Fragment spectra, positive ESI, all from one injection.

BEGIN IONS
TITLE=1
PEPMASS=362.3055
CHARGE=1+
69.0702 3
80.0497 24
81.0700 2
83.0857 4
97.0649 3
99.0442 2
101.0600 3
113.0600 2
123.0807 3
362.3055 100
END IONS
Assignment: Composition C23H40NO2+; not identified further. Confidence 0.98. RT = 4.9 min.
Assigned peaks: 362.3055: precursor; 123.0807: C8H11O+; 113.0600: C6H9O2+; 101.0600: C5H9O2+; 99.0442: C5H7O2+; 97.0649: C6H9O+; 83.0857: C6H11+; 81.0700: C6H9+; 80.0497: C5H6N+; 69.0702: C5H9+

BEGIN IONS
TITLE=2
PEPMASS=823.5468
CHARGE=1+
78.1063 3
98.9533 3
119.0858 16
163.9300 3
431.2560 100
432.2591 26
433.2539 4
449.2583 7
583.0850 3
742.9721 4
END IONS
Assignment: Unassigned. RT = 5.0 min

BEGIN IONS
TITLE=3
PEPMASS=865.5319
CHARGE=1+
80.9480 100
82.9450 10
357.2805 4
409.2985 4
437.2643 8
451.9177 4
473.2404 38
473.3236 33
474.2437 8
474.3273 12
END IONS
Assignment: No confident match or formula. RT = 5.0 min

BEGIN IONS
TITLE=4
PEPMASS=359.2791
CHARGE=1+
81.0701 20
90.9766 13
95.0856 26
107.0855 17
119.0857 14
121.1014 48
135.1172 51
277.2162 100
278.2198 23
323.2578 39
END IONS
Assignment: C20H39O5+; most likely C20H38O5 as [M+H]+. No structure assigned. Confidence 0.93. RT = 5.2 min.
Assigned peaks: 323.2578: C20H35O3+ loss of 2 H2O; 277.2162: C18H29O2+ loss of C2H10O3; 135.1172: C10H15+; 121.1014: C9H13+; 119.0857: C9H11+; 107.0855: C8H11+; 95.0856: C7H11+; 81.0701: C6H9+

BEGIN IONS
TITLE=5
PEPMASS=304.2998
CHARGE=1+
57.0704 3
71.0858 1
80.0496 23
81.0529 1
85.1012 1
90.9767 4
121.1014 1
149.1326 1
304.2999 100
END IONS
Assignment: Cetylpyridinium, CCCCCCCCCCCCCCCC[n+]1ccccc1 or a close isomer (C21H38N, [M]+). Confidence 0.93. RT = 5.5 min.
Ranked candidates for C21H38N [M]+: Cetylpyridinium, CCCCCCCCCCCCCCCC[n+]1ccccc1, p=0.93; something else, p=0.07
Assigned peaks: 304.2999: precursor; 85.1012: C6H13+; 80.0496: C5H6N+; 71.0858: C5H11+; 57.0704: C4H9+

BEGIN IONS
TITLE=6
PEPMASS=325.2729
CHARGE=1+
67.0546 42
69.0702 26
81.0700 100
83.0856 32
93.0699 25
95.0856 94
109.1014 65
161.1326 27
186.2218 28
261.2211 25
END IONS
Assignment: Ion formula probably C20H37O3+. Confidence 0.79. RT = 5.6 min.
Assigned peaks: 261.2211: C18H29O+ loss of C2H8O2; 161.1326: C12H17+; 109.1014: C8H13+; 95.0856: C7H11+; 93.0699: C7H9+; 83.0856: C6H11+; 81.0700: C6H9+; 69.0702: C5H9+; 67.0546: C5H7+

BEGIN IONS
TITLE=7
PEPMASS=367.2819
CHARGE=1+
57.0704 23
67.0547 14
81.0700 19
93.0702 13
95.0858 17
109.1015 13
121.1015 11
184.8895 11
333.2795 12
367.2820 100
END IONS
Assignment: C20H40NaO4+; most likely C20H40O4 as [M+Na]+. No structure assigned. Another ion of the same compound would help confirm this. Confidence 0.90. RT = 6.1 min.
Assigned peaks: 367.2820: precursor; 121.1015: C9H13+; 109.1015: C8H13+; 95.0858: C7H11+; 93.0702: C7H9+; 81.0700: C6H9+; 67.0547: C5H7+; 57.0704: C4H9+

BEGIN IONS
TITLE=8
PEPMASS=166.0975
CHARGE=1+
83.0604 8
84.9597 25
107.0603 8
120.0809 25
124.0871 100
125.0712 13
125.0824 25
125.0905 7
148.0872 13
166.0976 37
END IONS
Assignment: C8H12N3O+; most likely C8H11N3O as [M+H]+. No structure assigned. Confidence 0.86. RT = 6.7 min.
Ranked candidates for C8H11N3O [M+H]+: N-(2,5-dimethylpyrimidin-4-yl)acetamide, CC(=O)Nc1nc(C)ncc1C (in silico), p=0.09; CC(=O)Nc1cnc(C)nc1C (in silico), p=0.04; CC(=O)Nc1nc(C)cnc1C (in silico), p=0.04; something else, p=0.83
Assigned peaks: 166.0976: precursor; 148.0872: C8H10N3+ loss of H2O; 125.0712: C6H9N2O+ loss of C2H3N; 124.0871: C6H10N3+ loss of C2H2O; 107.0603: C6H7N2+ loss of C2H5NO; 83.0604: C4H7N2+ loss of C4H5NO

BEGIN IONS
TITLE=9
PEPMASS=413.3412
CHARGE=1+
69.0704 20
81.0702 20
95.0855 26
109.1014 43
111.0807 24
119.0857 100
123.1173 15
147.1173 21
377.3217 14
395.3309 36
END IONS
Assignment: Composition C28H45O2+; not identified further. Confidence 1.00. RT = 7.0 min.
Assigned peaks: 395.3309: C28H43O+ loss of H2O; 377.3217: C28H41+ loss of 2 H2O; 147.1173: C11H15+; 123.1173: C9H15+; 119.0857: C9H11+; 111.0807: C7H11O+; 109.1014: C8H13+; 95.0855: C7H11+; 81.0702: C6H9+; 69.0704: C5H9+

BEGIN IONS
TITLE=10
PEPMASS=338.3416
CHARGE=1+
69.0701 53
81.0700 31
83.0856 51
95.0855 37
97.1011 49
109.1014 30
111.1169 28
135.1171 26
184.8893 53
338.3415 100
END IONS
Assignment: Composition C22H44NO+; not identified further. Confidence 1.00. RT = 7.0 min.
Assigned peaks: 338.3415: precursor; 135.1171: C10H15+; 111.1169: C8H15+; 109.1014: C8H13+; 97.1011: C7H13+; 95.0855: C7H11+; 83.0856: C6H11+; 81.0700: C6H9+; 69.0701: C5H9+

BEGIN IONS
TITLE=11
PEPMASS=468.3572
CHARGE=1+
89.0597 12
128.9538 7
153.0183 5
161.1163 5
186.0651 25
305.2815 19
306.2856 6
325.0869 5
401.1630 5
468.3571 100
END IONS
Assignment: Unassigned. RT = 7.3 min

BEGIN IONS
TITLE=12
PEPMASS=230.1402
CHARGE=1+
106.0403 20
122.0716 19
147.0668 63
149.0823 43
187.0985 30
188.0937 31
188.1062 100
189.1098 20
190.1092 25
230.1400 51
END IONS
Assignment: Ion formula probably C12H16N5+. Another ion of the same compound would help confirm this. Confidence 0.88. RT = 7.8 min.
Assigned peaks: 230.1400: precursor; 190.1092: C9H12N5+ loss of C3H4; 188.1062: C10H12N4+•; 188.0937: C9H10N5+ loss of C3H6; 187.0985: C10H11N4+ loss of C2H5N; 149.0823: C7H9N4+ loss of C5H7N; 147.0668: C7H7N4+ loss of C5H9N; 122.0716: C6H8N3+; 106.0403: C5H4N3+
